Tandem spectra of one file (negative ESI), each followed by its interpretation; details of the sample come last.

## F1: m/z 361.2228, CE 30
59.0137:999[C2H3O2-] 61.9884:201 81.0052:220 286.8259:208
Assignment: Composition C18H33O7-; not identified further. Confidence 0.92. Observed at 18.0 min.

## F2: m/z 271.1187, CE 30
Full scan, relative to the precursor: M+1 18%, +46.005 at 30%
59.0139:665[C2H3O2-] 87.0085:635[C3H3O3-] 183.1029:439[C10H15O3-] 271.1193:999[C13H19O6- precursor]
Assignment: Composition C13H19O6-; not identified further. Confidence 0.99. Observed at 18.0 min.

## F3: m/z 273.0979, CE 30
57.0346:215[C3H5O-] 59.0139:999[C2H3O2-] 87.0093:326[C3H3O3-] 144.1566:191 213.0770:585[C10H13O5-] 273.0980:583[C12H17O7- precursor]
Assignment: Composition C12H17O7-; not identified further. Confidence 0.99. Observed at 18.0 min.

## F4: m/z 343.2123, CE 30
56.0446:241 59.0139:999[C2H3O2-] 73.0565:286
Assignment: Composition C18H31O6-; not identified further. Confidence 0.96. Observed at 18.1 min.

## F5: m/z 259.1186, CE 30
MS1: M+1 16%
57.0347:185[C3H5O-] 57.0633:146 59.0139:582[C2H3O2-] 87.0090:899[C3H3O3-] 99.0450:230[C5H7O2-] 156.9045:155 259.1194:999[C12H19O6- precursor]
Assignment: Composition C12H19O6-; not identified further. Confidence 1.00. Observed at 18.1 min.

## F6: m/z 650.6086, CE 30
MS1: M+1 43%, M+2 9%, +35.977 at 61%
223.2068:29[C15H27O-] 236.2379:16[C16H30N-] 249.2226:19[C17H29O-] 254.2488:76[C16H32NO-] 266.2505:17 284.2598:31[C17H34NO2-] 337.3479:97[C23H45O-] 365.3425:42[C24H45O2-] 382.3695:31[C24H48NO2-] 383.3533:57[C24H47O3-] 390.3767:17 408.3849:137[C26H50NO2-] 424.3795:58[C26H50NO3-] 426.3950:18[C26H52NO3-] 602.5887:82[C40H76NO2-] 618.5862:20 632.5989:43[C41H78NO3-] 650.6098:999[C41H80NO4- precursor]
Assignment: Composition C41H80NO4-; not identified further. Confidence 1.00. Observed at 18.1 min.

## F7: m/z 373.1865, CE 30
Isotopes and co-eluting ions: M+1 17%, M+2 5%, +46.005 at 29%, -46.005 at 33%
50.9819:192 57.0346:220[C3H5O-] 59.0137:999[C2H3O2-] 80.8753:228 87.0089:304[C3H3O3-] 127.0020:340 259.9066:194 313.1670:270
Assignment: Composition C18H29O8-; not identified further. Confidence 0.98. Observed at 18.1 min.

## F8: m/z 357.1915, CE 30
59.0140:999[C2H3O2-] 87.0089:632[C3H3O3-] 107.0724:333 148.0261:332 196.9893:301
Assignment: Composition C18H29O7-; not identified further. Confidence 0.92. Observed at 18.1 min.

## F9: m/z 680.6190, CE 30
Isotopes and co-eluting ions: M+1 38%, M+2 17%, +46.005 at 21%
85.9393:39 100.9339:45 145.8739:41 223.2071:108[C15H27O-] 223.8004:44 335.3313:48[C23H43O-] 352.3557:89 353.3417:47[C23H45O2-] 378.3737:368[C25H48NO-] 379.3744:39 394.3703:60 446.6992:41 590.5882:65[C39H76NO2-] 620.5981:999[C40H78NO3-] 621.6022:161
Assignment: C42H82NO5-; most likely C40H79NO3 as [M+CH3COO]-. No structure assigned. Class: Sphingolipids. Confidence 0.98. Observed at 18.1 min.

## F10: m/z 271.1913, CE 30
59.0138:648[C2H3O2-] 87.0089:977[C3H3O3-] 133.0135:507 173.0991:413 227.1286:742[C12H19O4-] 229.9315:515 271.1922:999[C15H27O4- precursor]
Assignment: Composition C15H27O4-; not identified further. Confidence 1.00. Observed at 18.1 min.

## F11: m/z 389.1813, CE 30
57.0347:21 59.0138:999[C2H3O2-] 87.0091:35 259.1792:21 267.1988:23 286.9381:20 369.2830:39
Assignment: Composition C18H29O9-; not identified further. Confidence 0.98. Observed at 18.1 min.

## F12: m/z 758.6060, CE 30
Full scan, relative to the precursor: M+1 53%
100.9346:22 281.2509:41 295.2643:999[C19H35O2-] 296.2684:64 309.2790:66[C20H37O2-] 462.3325:27 480.3465:92[C24H51NO6P-] 758.6036:163[C43H85NO7P- precursor]
Assignment: Composition C43H85NO7P-; not identified further. Class: Glycerophospholipids. Confidence 0.96. Observed at 18.1 min.

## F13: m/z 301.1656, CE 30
59.0136:999[C2H3O2-] 87.0090:384[C3H3O3-] 99.0451:340[C5H7O2-] 121.0297:596[C7H5O2-] 142.9922:189
Assignment: Composition C15H25O6-; not identified further. Confidence 0.99. Observed at 18.1 min.

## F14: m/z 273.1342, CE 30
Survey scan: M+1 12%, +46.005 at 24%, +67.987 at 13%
59.0138:999[C2H3O2-] 87.0089:362[C3H3O3-] 94.0815:236 169.0860:295[C9H13O3-] 213.0775:722[C10H13O5-] 273.1348:984[C13H21O6- precursor]
Assignment: Composition C13H21O6-; not identified further. Confidence 0.99. Observed at 18.1 min.

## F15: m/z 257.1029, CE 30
57.0346:664[C3H5O-] 59.9770:499 153.0927:554[C9H13O2-] 155.0711:500[C8H11O3-] 257.1056:999[C12H17O6- precursor]
Assignment: Composition C12H17O6-; not identified further. Confidence 0.98. Observed at 18.1 min.

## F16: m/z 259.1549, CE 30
59.0139:999[C2H3O2-] 87.0087:937[C3H3O3-] 99.0454:349[C5H7O2-] 259.1560:713[C13H23O5- precursor]
Assignment: Composition C13H23O5-; not identified further. Confidence 1.00. Observed at 18.1 min.

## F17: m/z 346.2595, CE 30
59.0138:999[C2H3O2-] 99.0458:157[C5H7O2-] 219.9924:106 258.9933:129
Assignment: Composition C18H36NO5-; not identified further. Confidence 0.97. Observed at 18.1 min.

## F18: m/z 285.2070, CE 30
59.0138:999[C2H3O2-] 87.0090:172[C3H3O3-] 121.0290:782[C7H5O2-] 211.1875:161 285.2085:546[C16H29O4- precursor]
Assignment: Composition C16H29O4-; not identified further. Confidence 0.95. Observed at 18.1 min.

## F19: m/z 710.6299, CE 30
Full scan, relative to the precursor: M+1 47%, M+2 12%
254.2488:42[C16H32NO-] 284.2594:21 337.3479:42[C23H45O-] 383.3534:33 408.3848:76[C26H50NO2-] 424.3794:31 602.5887:50[C40H76NO2-] 632.5981:32 650.6096:999[C41H80NO4-] 651.6129:153
Assignment: Composition C43H84NO6-; not identified further. Confidence 1.00. Observed at 18.1 min.

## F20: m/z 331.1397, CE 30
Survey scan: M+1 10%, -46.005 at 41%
59.0138:999[C2H3O2-] 76.9557:82 229.1151:82 271.1174:144
Assignment: Composition C15H23O8-; not identified further. Confidence 0.91. Observed at 18.1 min.

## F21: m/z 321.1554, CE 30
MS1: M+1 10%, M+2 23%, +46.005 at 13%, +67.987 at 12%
59.0139:999[C2H3O2-] 99.0112:393 209.1173:410[C12H17O3-] 300.1494:358
Assignment: Composition C14H25O8-; not identified further. Confidence 0.90. Observed at 18.2 min.

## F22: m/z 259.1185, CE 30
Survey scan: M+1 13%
59.0139:605[C2H3O2-] 87.0087:885[C3H3O3-] 161.0457:136[C6H9O5-] 210.9988:150 256.1355:147 259.1188:999[C12H19O6- precursor]
Assignment: Composition C12H19O6-; not identified further. Confidence 0.97. Observed at 18.2 min.

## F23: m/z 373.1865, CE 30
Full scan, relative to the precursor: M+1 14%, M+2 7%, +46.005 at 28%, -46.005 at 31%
59.0140:999[C2H3O2-] 135.8609:284 254.2956:282 313.1672:291
Assignment: Composition C18H29O8-; not identified further. Confidence 0.92. Observed at 18.2 min.

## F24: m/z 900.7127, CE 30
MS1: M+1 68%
101.0246:336[C4H5O3-] 113.0242:186[C5H5O3-] 119.0352:461[C4H7O4-] 179.0569:138[C6H11O6-] 281.1186:91[C18H17O3-] 444.8586:87 660.6292:999[C43H82NO3-] 661.6342:112 678.6415:404[C43H84NO4-] 679.6430:126 840.6920:956[C49H94NO9-] 841.6965:313
Assignment: C51H98NO11-; most likely C49H95NO9 as [M+CH3COO]-. No structure assigned. Class: Sphingolipids. Confidence 0.99. Observed at 18.2 min.

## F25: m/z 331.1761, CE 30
56.0669:90 59.0138:999[C2H3O2-] 87.0085:103[C3H3O3-] 207.9626:92 271.1190:191[C13H19O6-] 331.1765:197[C16H27O7- precursor]
Assignment: Composition C16H27O7-; not identified further. Confidence 0.98. Observed at 18.2 min.

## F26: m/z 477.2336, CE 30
59.0138:999[C2H3O2-] 73.0295:264[C3H5O2-] 248.0102:237 471.8202:196
Assignment: Composition C22H37O11-; not identified further. Confidence 0.91. Observed at 18.2 min.

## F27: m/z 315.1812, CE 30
57.0346:200[C3H5O-] 58.8874:197 59.0140:999[C2H3O2-] 86.0670:182 87.0090:335[C3H3O3-] 315.1812:490[C16H27O6- precursor]
Assignment: Composition C16H27O6-; not identified further. Confidence 0.92. Observed at 18.2 min.

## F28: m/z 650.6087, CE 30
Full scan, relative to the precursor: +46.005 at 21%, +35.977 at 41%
223.2074:25[C15H27O-] 252.2329:21[C16H30NO-] 254.2498:68[C16H32NO-] 266.2505:22 284.2581:23 337.3483:74[C23H45O-] 358.3747:22 365.3421:24[C24H45O2-] 382.3700:23[C24H48NO2-] 383.3554:48 408.3858:151[C26H50NO2-] 424.3810:39 426.3951:32[C26H52NO3-] 591.5899:21 602.5867:82[C40H76NO2-] 618.5875:22 632.5967:29[C41H78NO3-] 650.6095:999[C41H80NO4- precursor]
Assignment: C41H80NO4-; most likely C41H81NO4 as [M-H]-. No structure assigned. Confidence 0.98. Observed at 18.2 min.

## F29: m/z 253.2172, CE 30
127.0942:102 171.1030:119 209.1549:516[C13H21O2-] 232.8150:96 253.2172:999[C16H29O2- precursor]
Assignment: Composition C16H29O2-; not identified further. Possibly formed in the source. Confidence 0.92. Observed at 18.2 min.

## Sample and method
Sample origin: Caenorhabditis elegans
Acquired on: Thermo Orbitrap ID-X Tribrid
Preparation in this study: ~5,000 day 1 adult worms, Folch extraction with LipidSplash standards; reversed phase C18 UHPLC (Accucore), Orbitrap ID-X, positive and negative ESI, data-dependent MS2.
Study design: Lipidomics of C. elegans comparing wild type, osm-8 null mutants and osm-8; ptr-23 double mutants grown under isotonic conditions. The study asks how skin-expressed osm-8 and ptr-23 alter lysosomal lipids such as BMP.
Medium: NGM plates with OP50, 51 mM NaCl
Time: day 1 adult
Method: negative mode lipidomics, C18
Material: whole worms (day 1 adults)
Genotype: osm-8(dr170) mutant
Project: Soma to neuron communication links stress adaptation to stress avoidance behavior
